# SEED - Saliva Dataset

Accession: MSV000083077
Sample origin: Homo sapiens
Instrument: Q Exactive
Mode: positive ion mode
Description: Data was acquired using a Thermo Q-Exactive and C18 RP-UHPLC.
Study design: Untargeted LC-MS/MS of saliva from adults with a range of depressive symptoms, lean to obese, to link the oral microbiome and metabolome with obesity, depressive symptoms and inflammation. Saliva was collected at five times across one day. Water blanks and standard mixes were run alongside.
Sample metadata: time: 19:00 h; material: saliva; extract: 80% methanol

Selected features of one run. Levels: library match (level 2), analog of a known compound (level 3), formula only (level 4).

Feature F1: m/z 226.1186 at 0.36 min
strong (>30%): 126.055 [C6H8NO2+] 83.061 [C4H7N2+] 116.071 [C5H10NO2+] 70.065 [C4H8N+] 226.119 [C10H16N3O3+ (precursor)] 101.060 [C5H9O2+] 108.044 [C6H6NO+] 84.045 [C4H6NO+] 55.055 [C4H7+]
medium (5-30%): 191.081 [C10H11N2O2+] 209.092 [C10H13N2O3+] 129.066 [C5H9N2O2+] 83.049 [C5H7O+] 181.097 [C9H13N2O2+] 149.071 [C8H9N2O+] 110.071 [C5H8N3+] 209.128 84.081 [C5H10N+]
Call: Likely formula C10H15N3O3 ([M+H]+, ion C10H16N3O3+).
Ranked candidates: 0.12 NC1=NC(C(=O)N2CCCC2C(=O)O)CC1 as [M+H]+ (in silico); 0.11 glutaminylproline, NC(=O)CCC(N)C(=O)N1CCCC1C(=O)O as [M+H-H2O]+; 0.05 N#CCCC(N)C(=O)N1CCCC1C(=O)O as [M+H]+ (in silico); 0.72 not listed

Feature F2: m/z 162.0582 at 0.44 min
strong (>30%): 70.065 [C4H8N+] 58.066 [C3H8N+] 145.032 [C6H9O2S+] 116.053 [C5H10NS+] 73.011 [C3H5S+]
medium (5-30%): 86.990 [C3H3OS+] 99.026 [C5H7S+] 58.995 [C2H3S+] 105.000 [C3H5O2S+] 127.087 162.057 [C6H12NO2S+ (precursor)] 85.029 [C4H5O2+] 55.018 [C3H3O+] 76.022 [C2H6NS+] 138.055 95.060 145.076 135.044
Call: Likely formula C6H11NO2S ([M+H]+, ion C6H12NO2S+). Likely class: Carboxylic acids and derivatives.
Ranked candidates for C6H11NO2S [M+H]+: 0.36 CC1(C)NC(C(=O)O)CS1; 0.16 2-ethyl-1,3-thiazolidine-4-carboxylic acid, CCC1NC(C(=O)O)CS1; 0.48 not listed

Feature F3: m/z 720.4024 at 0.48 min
strong (>30%): 70.065 [C4H8N+] 129.102 [C6H13N2O+] 98.060 [C5H8NO+] 126.055 [C6H8NO2+] 244.129 [C10H18N3O4+] 283.176 186.124 [C8H16N3O2+] 380.229
medium (5-30%): 147.076 [C5H11N2O3+] 195.113 [C10H15N2O2+] 167.118 [C9H15N2O+] 155.081 [C7H11N2O2+] 84.081 [C5H10N+] 477.282 720.405 [C33H54N9O9+ (precursor)] 252.134 [C12H18N3O3+] 227.103 [C10H15N2O4+]
weak (<5%): 130.050 [C5H8NO3+]
Call: Likely formula C33H53N9O9 ([M+H]+, ion C33H54N9O9+). Likely class: Polypeptides.
Ranked candidates for C33H53N9O9 [M+H]+: 0.19 NCCCCC(NC(=O)CNC(=O)C1CCCN1C(=O)C1CCCN1C(=O)C1CCCN1)C(=O)N1CCCC1C(=O)NC(CCC(N)=O)C(=O)O (in silico); 0.81 not listed

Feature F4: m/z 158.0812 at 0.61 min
strong (>30%): 112.076 [C6H10NO+] 71.049 [C4H7O+] 158.081 [C7H12NO3+ (precursor)]
medium (5-30%): 70.065 [C4H8N+] 125.003 88.039 [C3H6NO2+] 140.071 [C7H10NO2+] 88.076 [C4H10NO+] 106.992
weak (<5%): 94.065 [C6H8N+] 113.079 97.008 96.081 55.935 114.055 128.950 57.034 89.060
Call: Likely formula C7H11NO3 ([M+H]+, ion C7H12NO3+).

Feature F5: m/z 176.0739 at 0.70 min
strong (>30%): 130.069 [C6H12NS+] 58.066 [C3H8N+] 90.037 [C3H8NS+] 73.011 [C3H5S+] 176.072 [C7H14NO2S+ (precursor)] 89.042 [C4H9S+]
medium (5-30%): 70.065 [C4H8N+] 56.050 [C3H6N+] 87.026 [C4H7S+] 84.081 [C5H10N+] 116.071 [C5H10NO2+] 113.042 [C6H9S+] 102.055 [C4H8NO2+] 159.047 [C7H11O2S+] 61.011 [C2H5S+]
weak (<5%): 131.072 158.063 158.096
Call: Likely formula C7H13NO2S ([M+H]+, ion C7H14NO2S+).
Ranked candidates for C7H13NO2S [M+H]+: 0.46 2,2-dimethyl-1,3-thiazinane-4-carboxylic acid, CC1(C)NC(C(=O)O)CCS1; 0.11 2-ethyl-1,3-thiazinane-4-carboxylic acid, CCC1NC(C(=O)O)CCS1; 0.43 not listed

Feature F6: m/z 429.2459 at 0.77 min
strong (>30%): 244.129 [C10H18N3O4+] 70.065 [C4H8N+] 147.076 [C5H11N2O3+]
medium (5-30%): 129.102 [C6H13N2O+] 429.246 [C18H33N6O6+ (precursor)] 84.081 [C5H10N+] 110.072 [C5H8N3+] 130.050 [C5H8NO3+]
weak (<5%): 227.104 [C11H11N6+] 364.804 343.920
Call: Likely formula C18H32N6O6 ([M+H]+, ion C18H33N6O6+). Likely class: Polypeptides.
Ranked candidates for C18H32N6O6 [M+H]+: 0.20 NCCCCC(NC(=O)CN)C(=O)N1CCCC1C(=O)NC(CCC(N)=O)C(=O)O (in silico); 0.80 not listed

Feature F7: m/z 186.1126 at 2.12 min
strong (>30%): 126.091 [C7H12NO+] 168.102 [C9H14NO2+]
medium (5-30%): 186.113 [C9H16NO3+ (precursor)] 159.113 72.081 [C4H10N+] 108.081 [C7H10N+] 88.022
weak (<5%): 70.065 [C4H8N+] 138.055 [C7H8NO2+] 60.045 [C2H6NO+] 150.091 88.076 71.049 84.044 99.044 86.097 159.080 127.095
Call: Composition C9H16NO3+; not identified further.

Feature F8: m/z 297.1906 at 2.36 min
strong (>30%): 89.060 [C4H9O2+] 133.086 [C6H13O3+]
medium (5-30%): 59.050 [C3H7O+] 177.112 [C8H17O4+] 87.044 [C4H7O2+]
weak (<5%): 279.172 70.066 107.070 103.075 232.929
Call: Likely formula C13H28O7 ([M+H]+, ion C13H29O7+).
Ranked candidates for C13H28O7 [M+H]+: 0.19 hexaethylene glycol monomethyl ether, COCCOCCOCCOCCOCCOCCO; 0.11 CC(CO)OCCOCCOCCOCCOCCO (in silico); 0.10 OCCCOCCOCCOCCOCCOCCO; 0.09 CC(O)COCCOCCOCCOCCOCCO; 0.51 not listed

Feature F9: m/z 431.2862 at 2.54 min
strong (>30%): 86.096 [C5H12N+] 70.065 [C4H8N+] 213.160 [C11H21N2O2+] 185.164 [C10H21N2O+]
medium (5-30%): 219.134 [C9H19N2O4+] 72.081 [C4H10N+] 155.082 [C7H11N2O2+]
weak (<5%): 210.863 80.908 59.977
Call: Likely formula C20H38N4O6 ([M+H]+, ion C20H39N4O6+). Likely class: Polypeptides.

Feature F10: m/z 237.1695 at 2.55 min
strong (>30%): 59.050 [C3H7O+]
medium (5-30%): 103.075 [C5H11O2+] 120.081
weak (<5%): 57.034 [C3H5O+] 111.044 [C6H7O2+] 191.070 223.031 173.060 172.165 60.053 126.078 72.002
Call: Likely formula C11H24O5 ([M+H]+, ion C11H25O5+).

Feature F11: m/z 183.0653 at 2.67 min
strong (>30%): 123.044 [C7H7O2+] 95.049 [C6H7O+] 155.070 [C8H11O3+]
medium (5-30%): 140.047 [C7H8O3+•] 183.066 [C9H11O4+ (precursor)] 53.039 [C4H5+]
weak (<5%): 123.080 137.096 124.047 67.055 [C5H7+] 125.060
Call: Neutral formula C9H10O4 ([M+H]+); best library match Syringaldehyde, SMILES COc1cc(C=O)cc(OC)c1O.

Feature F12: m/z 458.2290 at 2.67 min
strong (>30%): 136.076 [C8H10NO+] 249.160 [C14H21N2O2+] 86.097 [C5H12N+]
medium (5-30%): 70.065 [C4H8N+] 277.154 [C15H21N2O3+] 182.081 [C9H12NO3+]
weak (<5%): 165.054 295.165
Call: Likely formula C24H31N3O6 ([M+H]+, ion C24H32N3O6+).
Ranked candidates for C24H31N3O6 [M+H]+: 0.45 Tyr-Leu-Tyr, CC(C)CC(NC(=O)C(N)Cc1ccc(O)cc1)C(=O)NC(Cc1ccc(O)cc1)C(=O)O; 0.55 not listed

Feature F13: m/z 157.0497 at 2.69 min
strong (>30%): 68.997 [C3HO2+] 111.008 [C5H3O3+] 139.003 133.050 129.018 [C5H5O4+]
medium (5-30%): 105.018 [C3H5O4+] 125.003 157.050 [C7H9O4+ (precursor)] 87.008 [C3H3O3+] 97.008
weak (<5%): 106.992 112.011 140.006 115.039 115.964
Call: Composition C7H9O4+; not identified further.

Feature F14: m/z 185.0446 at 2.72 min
strong (>30%): 139.003 111.008 [C5H3O3+]
medium (5-30%): 157.013 [C6H5O5+] 68.997 [C3HO2+] 129.018 [C5H5O4+]
weak (<5%): 140.006
Call: Composition C8H9O5+; not identified further.
Ranked candidates: 0.25 3-ethoxycarbonylpent-2-enedioic acid, CCOC(=O)C(=CC(=O)O)CC(=O)O as [M+H-H2O]+; 0.18 ethyl 2-(2,5-dioxofuran-3-yl)acetate, CCOC(=O)CC1=CC(=O)OC1=O as [M+H]+; 0.13 Ethyl aconitate, CCOC(=O)C=C(CC(=O)O)C(=O)O as [M+H-H2O]+; 0.04 ethyl (2E)-2-(4-hydroxy-5-oxofuran-2-ylidene)acetate, CCOC(=O)C=C1C=C(O)C(=O)O1 as [M+H]+; 0.40 not listed

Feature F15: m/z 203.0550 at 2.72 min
strong (>30%): 139.003 157.013 [C6H5O5+] 157.049 [C7H9O4+]
medium (5-30%): 133.049 [C5H9O4+] 129.018 [C5H5O4+] 111.008 [C5H3O3+] 105.018 [C3H5O4+] 68.998 [C3HO2+]
weak (<5%): 175.075 185.045 [C8H9O5+] 129.070 192.910 147.080 115.039
Call: Composition C8H11O6+; not identified further.

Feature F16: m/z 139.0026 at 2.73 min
strong (>30%): 68.997 [C3HO2+] 111.008 [C5H3O3+]
medium (5-30%): 116.966 74.097 56.965
weak (<5%): 129.018 72.937 55.018 [C3H3O+] 96.081 80.945 139.003 [C6H3O4+ (precursor)] 113.964 70.001
Call: Composition C6H3O4+; not identified further. May be an in-source fragment.

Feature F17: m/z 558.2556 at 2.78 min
strong (>30%): 74.060 [C3H8NO+] 246.124 [C13H16N3O2+] 247.107 [C13H15N2O3+] 136.076 [C8H10NO+] 70.065 [C4H8N+] 264.134 [C13H18N3O3+] 120.081 [C8H10N+] 166.086 [C9H12NO2+] 267.134 [C13H19N2O4+] 202.086 [C12H12NO2+] 274.118 [C14H16N3O3+] 83.060 [C4H7N2+]
medium (5-30%): 292.129 [C14H18N3O4+] 84.044 [C4H6NO+] 219.112 [C12H15N2O2+] 101.071 [C4H9N2O+] 275.103 [C14H15N2O4+] 376.150 [C18H22N3O6+]
Call: Likely formula C27H35N5O8 ([M+H]+, ion C27H36N5O8+).
Ranked candidates for C27H35N5O8 [M+H]+: 0.21 CC(O)C(NC(=O)C(Cc1ccc(O)cc1)NC(=O)C(N)CCC(N)=O)C(=O)NC(Cc1ccccc1)C(=O)O (in silico); 0.79 not listed

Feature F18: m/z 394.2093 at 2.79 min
strong (>30%): 70.065 [C4H8N+] 141.102 [C7H13N2O+] 169.097 [C8H13N2O2+]
medium (5-30%): 323.171 [C15H23N4O4+] 101.071 [C4H9N2O+] 115.087 [C5H11N2O+] 283.175 394.208 [C18H28N5O5+ (precursor)] 226.118 [C10H16N3O3+] 366.213 [C17H28N5O4+] 84.044 [C4H6NO+] 195.113 [C10H15N2O2+]
weak (<5%): 228.920 385.372 91.915 212.138 [C10H18N3O2+] 228.218 170.874
Call: Likely formula C18H27N5O5 ([M+H]+, ion C18H28N5O5+). Likely class: Carboxylic acids and derivatives.

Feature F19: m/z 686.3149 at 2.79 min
strong (>30%): 136.076 [C8H10NO+] 70.066 [C4H8N+] 84.045 [C4H6NO+] 129.066 [C5H9N2O2+] 239.115 [C10H15N4O3+] 128.082 [C5H10N3O+]
medium (5-30%): 211.119 [C9H15N4O2+] 257.124 240.096 [C8H12N6O3+•] 101.071 [C4H9N2O+] 146.092 [C5H12N3O2+] 267.133 [C13H19N2O4+] 237.124 [C12H17N2O3+] 166.086 [C9H12NO2+] 74.060 [C3H8NO+] 83.061 [C4H7N2+] 155.082 [C7H11N2O2+] 265.119
Call: Likely formula C32H43N7O10 ([M+H]+, ion C32H44N7O10+).
Ranked candidates for C32H43N7O10 [M+H]+: 0.21 CC(O)C(NC(=O)C(Cc1ccc(O)cc1)NC(=O)C(CCC(N)=O)NC(=O)C(N)CCC(N)=O)C(=O)NC(Cc1ccccc1)C(=O)O (in silico); 0.79 not listed

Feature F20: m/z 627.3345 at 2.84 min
strong (>30%): 70.065 [C4H8N+] 86.096 [C5H12N+] 167.082 [C8H11N2O2+] 185.092 [C8H13N2O3+]
medium (5-30%): 280.166 [C14H22N3O3+] 157.097 [C7H13N2O2+] 298.176 [C14H24N3O4+] 254.113 [C11H16N3O4+] 365.144 201.123 [C9H17N2O3+] 173.128 [C8H17N2O2+] 199.181 [C11H23N2O+] 383.266 [C19H35N4O4+] 199.071 [C8H11N2O4+] 383.157 [C16H23N4O7+] 272.124 [C11H18N3O5+] 171.076 [C7H11N2O3+] 243.135
Call: Composition C28H47N6O10+; not identified further. Likely class: Carboxylic acids and derivatives.

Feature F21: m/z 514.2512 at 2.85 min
strong (>30%): 70.065 [C4H8N+] 167.082 [C8H11N2O2+] 86.096 [C5H12N+]
medium (5-30%): 185.091 [C8H13N2O3+] 280.165 [C14H22N3O3+] 157.098 [C7H13N2O2+] 173.129 [C8H17N2O2+] 365.145 [C16H21N4O6+]
weak (<5%): 91.915 171.076 [C7H11N2O3+] 91.910 199.072 [C8H11N2O4+] 126.055 [C6H8NO2+] 254.113 155.081 201.123 127.086 217.082
Call: Likely formula C22H35N5O9 ([M+H]+, ion C22H36N5O9+).

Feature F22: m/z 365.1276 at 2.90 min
strong (>30%): 365.128 [C16H21N4O4S+ (precursor)] 204.044 124.087 [C6H10N3+] 70.065 [C4H8N+]
medium (5-30%): 144.080 [C10H10N+] 108.045 [C6H6NO+] 194.082 [C10H12NO3+] 156.011 [C6H6NO2S+] 242.048 [C10H12NO4S+] 69.034 [C4H5O+] 136.076 [C8H10NO+] 110.071 [C5H8N3+] 138.055 [C7H8NO2+] 277.959 224.960 356.731 162.090 [C10H12NO+] 102.092 [C5H12NO+]
Call: Likely formula C16H20N4O4S ([M+H]+, ion C16H21N4O4S+). Likely class: Benzene and substituted derivatives.

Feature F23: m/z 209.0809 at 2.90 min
strong (>30%): 149.060 [C9H9O2+] 121.064 [C8H9O+] 177.055 [C10H9O3+] 106.041 [C7H6O+•] 209.079 [C11H13O4+ (precursor)] 187.028
medium (5-30%): 93.034 [C6H5O+] 181.049 [C9H9O4+] 91.054 [C7H7+] 181.086 [C10H13O3+] 153.091 [C9H13O2+] 125.060 [C7H9O2+] 91.913 89.060 [C4H9O2+] 186.965 93.070 [C7H9+] 137.060 [C8H9O2+] 103.054 [C8H7+]
Call: Composition C11H13O4+; not identified further.

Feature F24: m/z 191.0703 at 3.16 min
strong (>30%): 191.069 [C11H11O3+ (precursor)] 163.075 [C10H11O2+] 131.049 [C9H7O+]
medium (5-30%): 103.054 [C8H7+] 148.052 [C9H8O2+•] 167.977 117.070 [C9H9+] 105.070 [C8H9+] 145.101 118.041 [C8H6O+•] 173.095 163.112 135.080 [C9H11O+]
Call: Composition C11H11O3+; not identified further.

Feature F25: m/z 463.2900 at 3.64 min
strong (>30%): 86.096 [C5H12N+] 191.118 [C11H15N2O+] 120.081 [C8H10N+] 219.113 [C12H15N2O2+]
medium (5-30%): 245.186 [C12H25N2O3+] 89.060 133.085 70.066 [C4H8N+] 91.914
weak (<5%): 156.170 166.796 103.867 145.930 91.908
Call: Composition C24H39N4O5+; not identified further.

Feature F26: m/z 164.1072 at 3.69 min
strong (>30%): 94.065 [C6H8N+] 164.106 [C10H14NO+ (precursor)] 113.964
medium (5-30%): 72.937 148.087 100.025 131.050 91.054 [C7H7+] 83.061 119.085 [C9H11+] 105.070 [C8H9+] 131.974 93.070 [C7H9+] 95.086 [C7H11+] 81.070 [C6H9+] 109.065 [C7H9O+] 123.081 [C8H11O+] 137.096 [C9H13O+]
Call: Likely formula C10H13NO ([M+H]+, ion C10H14NO+).

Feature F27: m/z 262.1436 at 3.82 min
strong (>30%): 177.055 [C10H9O3+] 262.144 [C15H20NO3+ (precursor)]
medium (5-30%): 145.029 [C9H5O2+] 86.097 [C5H12N+] 112.076 [C6H10NO+] 70.065 [C4H8N+]
weak (<5%): 84.960 69.070 173.979 91.909 222.196
Call: Composition C15H20NO3+; not identified further.

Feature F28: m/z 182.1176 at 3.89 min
strong (>30%): 164.107 [C10H14NO+] 182.118 [C10H16NO2+ (precursor)] 82.065 [C5H8N+]
medium (5-30%): 101.060 [C5H9O2+] 120.081 [C8H10N+] 55.055 [C4H7+] 83.049 [C5H7O+] 136.112 [C9H14N+] 176.981 113.964 93.070 [C7H9+] 165.110
weak (<5%): 146.096 95.086 121.101 177.958 163.111 107.085
Call: Likely formula C10H15NO2 ([M+H]+, ion C10H16NO2+).
Ranked candidates for C10H15NO2 [M+H]+: 0.06 Cc1cccn1CCCCC(=O)O (in silico); 0.05 5-(3-methyl-1H-pyrrol-2-yl)pentanoic acid, Cc1cc[nH]c1CCCCC(=O)O; 0.05 5-(3-methylpyrrol-1-yl)pentanoic acid, Cc1ccn(CCCCC(=O)O)c1; 0.84 not listed

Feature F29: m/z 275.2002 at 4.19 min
strong (>30%): 275.200 [C18H27O2+ (precursor)] 133.101 [C10H13+]
medium (5-30%): 105.070 [C8H9+] 119.086 [C9H11+] 147.117 [C11H15+] 81.070 [C6H9+] 257.190 [C18H25O+] 91.054 [C7H7+] 145.101 [C11H13+] 107.086 [C8H11+] 67.055 [C5H7+] 93.070 [C7H9+] 239.179 [C18H23+] 95.086 [C7H11+] 159.117 [C12H15+] 131.086 [C10H11+] 69.070 [C5H9+] 163.112 [C11H15O+]
Call: Composition C18H27O2+; not identified further.
